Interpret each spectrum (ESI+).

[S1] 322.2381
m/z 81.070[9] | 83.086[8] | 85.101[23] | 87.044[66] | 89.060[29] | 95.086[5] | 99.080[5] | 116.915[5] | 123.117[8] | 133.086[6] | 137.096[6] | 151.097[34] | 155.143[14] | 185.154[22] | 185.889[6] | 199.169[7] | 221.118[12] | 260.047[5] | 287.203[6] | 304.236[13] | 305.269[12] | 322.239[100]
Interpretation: Ion formula C19H32NO3+; adduct and structure open. tR 618 s.
Fragment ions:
m/z 81.070 C6H9+
m/z 83.086 C6H11+
m/z 85.101 C6H13+
m/z 87.044 C4H7O2+
m/z 95.086 C7H11+
m/z 99.080 C6H11O+
m/z 123.117 C9H15+
m/z 137.096 C9H13O+
m/z 155.143 C10H19O+
m/z 185.154 C11H21O2+
m/z 199.169 C12H23O2+
m/z 221.118 C13H17O3+
m/z 322.239 precursor

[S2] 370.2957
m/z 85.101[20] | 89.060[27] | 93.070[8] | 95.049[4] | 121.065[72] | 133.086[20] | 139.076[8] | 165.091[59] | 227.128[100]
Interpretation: Ion C21H40NO4+, likely [M+NH4]+ of C21H36O4; structure open. tR 635 s.
Fragment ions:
m/z 85.101 C6H13+
m/z 93.070 C7H9+
m/z 95.049 C6H7O+
m/z 121.065 C8H9O+
m/z 139.076 C8H11O2+
m/z 165.091 C10H13O2+
m/z 227.128 C12H19O4+
Candidates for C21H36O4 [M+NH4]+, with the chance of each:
CCCCCCC(C)(C)c1ccc(OCCOCCOCCO)cc1 (0.29)
none of these (0.71)

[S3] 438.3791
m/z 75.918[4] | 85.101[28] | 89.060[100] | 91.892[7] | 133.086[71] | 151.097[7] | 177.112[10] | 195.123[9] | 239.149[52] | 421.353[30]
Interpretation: Ion C23H52NO6+, likely [M+NH4]+ of C23H48O6; structure open. tR 644 s.
Fragment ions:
m/z 85.101 C6H13+
m/z 151.097 C6H15O4+
m/z 195.123 C8H19O5+
m/z 239.149 C10H23O6+
m/z 421.353 C23H49O6+
Candidates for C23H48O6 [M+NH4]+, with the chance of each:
2-[2-[2-[2-(2-tridecoxyethoxy)ethoxy]ethoxy]ethoxy]ethanol, CCCCCCCCCCCCCOCCOCCOCCOCCOCCO (0.30)
none of these (0.70)

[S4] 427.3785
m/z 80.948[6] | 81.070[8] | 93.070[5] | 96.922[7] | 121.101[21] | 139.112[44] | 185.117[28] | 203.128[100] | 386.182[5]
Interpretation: Ion C26H51O4+, likely [M+H]+ of C26H50O4; structure open. Likely class: Fatty Acyls. tR 779 s.
Fragment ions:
m/z 81.070 C6H9+
m/z 93.070 C7H9+
m/z 121.101 C9H13+
m/z 139.112 C9H15O+
m/z 185.117 C10H17O3+
m/z 203.128 C10H19O4+
Candidates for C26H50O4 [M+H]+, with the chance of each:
bis (2ethylhexyl) sebacate, CCCCC(CC)COC(=O)CCCCCCCCC(=O)OCC(CC)CCCC (0.23)
Dioctyl sebacate, CCCCCCCCOC(=O)CCCCCCCCC(=O)OCCCCCCCC (0.09)
10-O-(2-ethylhexyl) 1-O-octyl decanedioate, CCCCCCCCOC(=O)CCCCCCCCC(=O)OCC(CC)CCCC (0.05)
bis(6-methylheptyl) decanedioate, CC(C)CCCCCOC(=O)CCCCCCCCC(=O)OCCCCCC(C)C (0.04)
none of these (0.59)

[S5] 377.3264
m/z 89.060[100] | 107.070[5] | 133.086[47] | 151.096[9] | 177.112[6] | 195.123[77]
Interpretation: Ion C21H45O5+, likely [M+H]+ of C21H44O5; structure open. tR 652 s.
Fragment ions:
m/z 107.070 C4H11O3+
m/z 151.096 C6H15O4+
m/z 195.123 C8H19O5+
Candidates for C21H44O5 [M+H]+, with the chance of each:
2-[2-[2-(2-tridecoxyethoxy)ethoxy]ethoxy]ethanol, CCCCCCCCCCCCCOCCOCCOCCOCCO (0.46)
2-[2-[2-[2-(11-methyldodecoxy)ethoxy]ethoxy]ethoxy]ethanol, CC(C)CCCCCCCCCCOCCOCCOCCOCCO (0.03)
none of these (0.51)

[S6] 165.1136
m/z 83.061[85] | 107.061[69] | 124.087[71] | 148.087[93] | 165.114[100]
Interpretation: Ion formula C8H13N4+; adduct and structure open. tR 779 s.
Fragment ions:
m/z 83.061 C4H7N2+
m/z 107.061 C6H7N2+
m/z 124.087 C6H10N3+
m/z 148.087 C8H10N3+
m/z 165.114 precursor

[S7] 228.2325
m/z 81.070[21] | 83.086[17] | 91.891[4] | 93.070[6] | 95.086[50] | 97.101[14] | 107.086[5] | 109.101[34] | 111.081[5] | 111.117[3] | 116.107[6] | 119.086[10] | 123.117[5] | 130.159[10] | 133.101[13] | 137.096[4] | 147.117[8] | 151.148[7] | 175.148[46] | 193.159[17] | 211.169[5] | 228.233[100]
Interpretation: Ion C14H30NO+, likely [M+H]+ of C14H29NO; structure open. tR 629 s.
Fragment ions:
m/z 81.070 C6H9+
m/z 83.086 C6H11+
m/z 93.070 C7H9+
m/z 95.086 C7H11+
m/z 97.101 C7H13+
m/z 107.086 C8H11+
m/z 109.101 C8H13+
m/z 111.081 C7H11O+
m/z 111.117 C8H15+
m/z 116.107 C6H14NO+
m/z 123.117 C9H15+
m/z 130.159 C8H20N+
m/z 151.148 C11H19+
m/z 228.233 precursor
Candidates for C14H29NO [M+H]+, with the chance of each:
2-aminotetradec-3-en-1-ol, CCCCCCCCCCC=CC(N)CO (0.27)
none of these (0.73)

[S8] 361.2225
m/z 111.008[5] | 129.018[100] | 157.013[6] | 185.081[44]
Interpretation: Putatively Tributyl citrate (C18H32O7, [M+H]+): CCCCOC(=O)CC(O)(CC(=O)OCCCC)C(=O)OCCCC No standard was run, so an isomer is possible. tR 628 s.
Fragment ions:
m/z 111.008 C5H3O3+
m/z 129.018 C5H5O4+
m/z 157.013 C6H5O5+
m/z 185.081 C9H13O4+

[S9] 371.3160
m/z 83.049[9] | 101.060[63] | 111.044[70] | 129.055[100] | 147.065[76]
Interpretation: Putatively Di(2-ethylhexyl) adipate (C22H42O4, [M+H]+): CCCCC(CC)COC(=O)CCCCC(=O)OCC(CC)CCCC. tR 700 s.
Fragment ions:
m/z 83.049 C5H7O+
m/z 101.060 C5H9O2+
m/z 111.044 C6H7O2+
m/z 129.055 C6H9O3+
m/z 147.065 C6H11O4+

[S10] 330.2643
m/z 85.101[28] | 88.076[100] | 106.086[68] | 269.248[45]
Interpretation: Tentative composition C18H36NO4+. tR 616 s.
Fragment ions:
m/z 85.101 C6H13+
m/z 88.076 C4H10NO+
m/z 106.086 C4H12NO2+
m/z 269.248 C17H33O2+

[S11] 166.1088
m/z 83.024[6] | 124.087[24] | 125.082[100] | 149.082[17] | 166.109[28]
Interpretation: Ion formula C7H12N5+; adduct and structure open. tR 709 s.
Fragment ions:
m/z 124.087 C6H10N3+
m/z 125.082 C5H9N4+
m/z 149.082 C7H9N4+
m/z 166.109 precursor

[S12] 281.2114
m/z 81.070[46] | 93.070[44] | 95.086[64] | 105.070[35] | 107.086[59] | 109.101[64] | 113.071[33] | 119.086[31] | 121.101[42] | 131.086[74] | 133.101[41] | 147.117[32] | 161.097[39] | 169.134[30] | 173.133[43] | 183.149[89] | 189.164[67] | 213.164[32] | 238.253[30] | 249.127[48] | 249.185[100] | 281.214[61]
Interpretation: Ion formula C17H29O3+; adduct and structure open. tR 637 s.
Fragment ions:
m/z 81.070 C6H9+
m/z 93.070 C7H9+
m/z 95.086 C7H11+
m/z 105.070 C8H9+
m/z 107.086 C8H11+
m/z 109.101 C8H13+
m/z 119.086 C9H11+
m/z 121.101 C9H13+
m/z 131.086 C10H11+
m/z 133.101 C10H13+
m/z 147.117 C11H15+
m/z 189.164 C14H21+
m/z 213.164 C16H21+
m/z 249.185 C16H25O2+
m/z 281.214 precursor

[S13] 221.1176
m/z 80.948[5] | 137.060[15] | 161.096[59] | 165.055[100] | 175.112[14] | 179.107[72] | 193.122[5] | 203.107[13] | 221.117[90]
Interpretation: Ion formula C13H17O3+; adduct and structure open. tR 618 s.
Fragment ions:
m/z 137.060 C8H9O2+
m/z 161.096 C11H13O+
m/z 165.055 C9H9O3+
m/z 175.112 C12H15O+
m/z 179.107 C11H15O2+
m/z 193.122 C12H17O2+
m/z 203.107 C13H15O2+
m/z 221.117 precursor

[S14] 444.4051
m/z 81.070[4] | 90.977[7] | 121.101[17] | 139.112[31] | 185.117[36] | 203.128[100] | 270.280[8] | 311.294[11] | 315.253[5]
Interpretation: Ion C26H54NO4+, likely [M+NH4]+ of C26H50O4; structure open. Likely class: Fatty Acyls. tR 779 s.
Fragment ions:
m/z 81.070 C6H9+
m/z 121.101 C9H13+
m/z 139.112 C9H15O+
m/z 185.117 C10H17O3+
m/z 203.128 C10H19O4+
m/z 270.280 C17H36NO+
m/z 311.294 C20H39O2+
m/z 315.253 C18H35O4+
Candidates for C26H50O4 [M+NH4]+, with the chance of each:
bis (2ethylhexyl) sebacate, CCCCC(CC)COC(=O)CCCCCCCCC(=O)OCC(CC)CCCC (0.22)
Dioctyl sebacate, CCCCCCCCOC(=O)CCCCCCCCC(=O)OCCCCCCCC (0.08)
none of these (0.70)

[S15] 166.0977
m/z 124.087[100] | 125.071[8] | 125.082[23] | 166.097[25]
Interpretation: Ion C8H12N3O+, likely [M+H]+ of C8H11N3O; structure open. Likely class: Organonitrogen compounds. tR 723 s.
Fragment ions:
m/z 124.087 C6H10N3+
m/z 125.071 C6H9N2O+
m/z 166.097 precursor
Candidates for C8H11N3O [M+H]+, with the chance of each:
N-(2,5-dimethylpyrimidin-4-yl)acetamide, CC(=O)Nc1nc(C)ncc1C (in silico) (0.08)
N-(2,6-dimethylpyrimidin-4-yl)acetamide, CC(=O)Nc1cc(C)nc(C)n1 (in silico) (0.06)
N-(4,6-dimethylpyrimidin-2-yl)acetamide, CC(=O)Nc1nc(C)cc(C)n1 (0.06)
none of these (0.80)

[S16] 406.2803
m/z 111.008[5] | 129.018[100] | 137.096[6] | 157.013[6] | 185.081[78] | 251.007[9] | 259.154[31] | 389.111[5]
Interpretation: Ion C20H40NO7+, likely [M+NH4]+ of C20H36O7; structure open. tR 627 s.
Fragment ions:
m/z 111.008 C5H3O3+
m/z 129.018 C5H5O4+
m/z 137.096 C9H13O+
m/z 157.013 C6H5O5+
m/z 185.081 C9H13O4+
m/z 259.154 C13H23O5+
Candidates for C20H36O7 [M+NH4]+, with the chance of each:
CCCCCCOC(=O)C(O)(CC(=O)OCCCC)CC(=O)OCCCC (0.28)
CCCCCCOC(=O)CC(O)(CC(=O)OCCCC)C(=O)OCCCC (in silico) (0.15)
tributyl 2-ethoxypropane-1,2,3-tricarboxylate, CCCCOC(=O)CC(CC(=O)OCCCC)(OCC)C(=O)OCCCC (0.04)
none of these (0.53)

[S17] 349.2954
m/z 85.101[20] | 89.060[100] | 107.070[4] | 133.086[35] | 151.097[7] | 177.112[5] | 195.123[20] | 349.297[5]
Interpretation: Ion formula C19H41O5+; adduct and structure open. Likely class: Organooxygen compounds. tR 631 s.
Fragment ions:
m/z 85.101 C6H13+
m/z 107.070 C4H11O3+
m/z 151.097 C6H15O4+
m/z 195.123 C8H19O5+
m/z 349.297 precursor

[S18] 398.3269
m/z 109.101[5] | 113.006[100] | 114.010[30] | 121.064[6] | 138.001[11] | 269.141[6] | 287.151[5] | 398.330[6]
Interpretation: No annotation. tR 635 s.

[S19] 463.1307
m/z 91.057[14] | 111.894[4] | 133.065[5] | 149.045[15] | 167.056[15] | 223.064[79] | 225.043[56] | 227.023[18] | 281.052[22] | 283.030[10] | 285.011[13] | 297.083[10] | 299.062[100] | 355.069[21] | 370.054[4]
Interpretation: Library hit: CC1CN(c2ccc(OC(F)(F)F)cc2)CC(C)N1S(=O)(=O)c1cccc2c1CC(C(=O)O)C2; C23H25F3N2O5S; [M+H-2H2O]+. tR 645 s.
Fragment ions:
m/z 91.057 C4H11S+
m/z 281.052 C16H7F2N2O+
m/z 283.030 C15H9NO3S+•
m/z 297.083 C20H10FN2+
m/z 299.062 C16H9F2N2O2+
m/z 355.069 C19H10F3N2O2+

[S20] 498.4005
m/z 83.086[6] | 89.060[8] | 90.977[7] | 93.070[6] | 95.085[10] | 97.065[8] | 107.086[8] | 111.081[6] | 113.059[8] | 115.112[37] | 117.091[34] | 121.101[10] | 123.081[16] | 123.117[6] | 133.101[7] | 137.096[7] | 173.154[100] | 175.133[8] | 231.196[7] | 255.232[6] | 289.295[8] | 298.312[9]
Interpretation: Ion C25H56NO8+, likely [M+NH4]+ of C25H52O8; structure open. Likely class: Organooxygen compounds. tR 616 s.
Fragment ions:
m/z 83.086 C6H11+
m/z 89.060 C4H9O2+
m/z 93.070 C7H9+
m/z 95.085 C7H11+
m/z 97.065 C6H9O+
m/z 107.086 C8H11+
m/z 111.081 C7H11O+
m/z 113.059 C6H9O2+
m/z 115.112 C7H15O+
m/z 117.091 C6H13O2+
m/z 121.101 C9H13+
m/z 123.117 C9H15+
m/z 133.101 C10H13+
m/z 137.096 C9H13O+
m/z 173.154 C10H21O2+
m/z 175.133 C9H19O3+
m/z 231.196 C13H27O3+
m/z 255.232 C16H31O2+
Candidates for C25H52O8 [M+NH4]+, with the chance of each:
CCCCOCC(C)OCC(C)OCC(C)OCC(C)OCC(C)OCC(C)OCC(C)O (0.29)
CC(C)COC(C)COC(C)COC(C)COC(C)COC(C)COC(C)COC(C)CO (0.05)
CCCCOC(C)COC(C)COC(C)COC(C)COC(C)COC(C)COC(C)CO (0.04)
none of these (0.62)

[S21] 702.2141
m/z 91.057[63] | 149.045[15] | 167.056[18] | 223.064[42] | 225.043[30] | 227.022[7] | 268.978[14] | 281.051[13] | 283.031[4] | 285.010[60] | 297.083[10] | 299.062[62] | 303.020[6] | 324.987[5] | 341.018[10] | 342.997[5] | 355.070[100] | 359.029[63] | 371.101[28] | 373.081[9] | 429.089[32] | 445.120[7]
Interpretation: Unassigned. tR 708 s.

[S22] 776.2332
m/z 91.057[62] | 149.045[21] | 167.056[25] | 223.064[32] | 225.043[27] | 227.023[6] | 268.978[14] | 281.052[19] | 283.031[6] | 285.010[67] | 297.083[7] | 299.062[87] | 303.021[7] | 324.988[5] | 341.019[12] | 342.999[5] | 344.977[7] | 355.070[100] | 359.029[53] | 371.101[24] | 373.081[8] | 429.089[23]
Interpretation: No confident match or formula. tR 748 s.

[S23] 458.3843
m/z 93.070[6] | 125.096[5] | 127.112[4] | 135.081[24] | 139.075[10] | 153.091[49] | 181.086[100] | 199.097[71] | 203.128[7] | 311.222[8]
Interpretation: Ion formula C26H52NO5+; adduct and structure open. Likely class: Fatty Acyls. tR 689 s.
Fragment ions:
m/z 93.070 C7H9+
m/z 125.096 C8H13O+
m/z 127.112 C8H15O+
m/z 135.081 C9H11O+
m/z 139.075 C8H11O2+
m/z 153.091 C9H13O2+
m/z 181.086 C10H13O3+
m/z 199.097 C10H15O4+
m/z 203.128 C10H19O4+

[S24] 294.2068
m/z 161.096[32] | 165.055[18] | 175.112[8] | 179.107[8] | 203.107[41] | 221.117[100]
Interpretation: Ion formula C17H28NO3+; adduct and structure open. tR 618 s.
Fragment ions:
m/z 161.096 C11H13O+
m/z 165.055 C9H9O3+
m/z 175.112 C12H15O+
m/z 179.107 C11H15O2+
m/z 221.117 C13H17O3+

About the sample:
Source given for the study: Ocean Environmental Samples
Acquired on: Q Exactive
Study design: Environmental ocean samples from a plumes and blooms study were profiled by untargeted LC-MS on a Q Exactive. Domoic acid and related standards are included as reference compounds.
Run details: method: Q Exactive LC-MS
Data set: 220420 PlumesBlooms EnvMetabOrbi
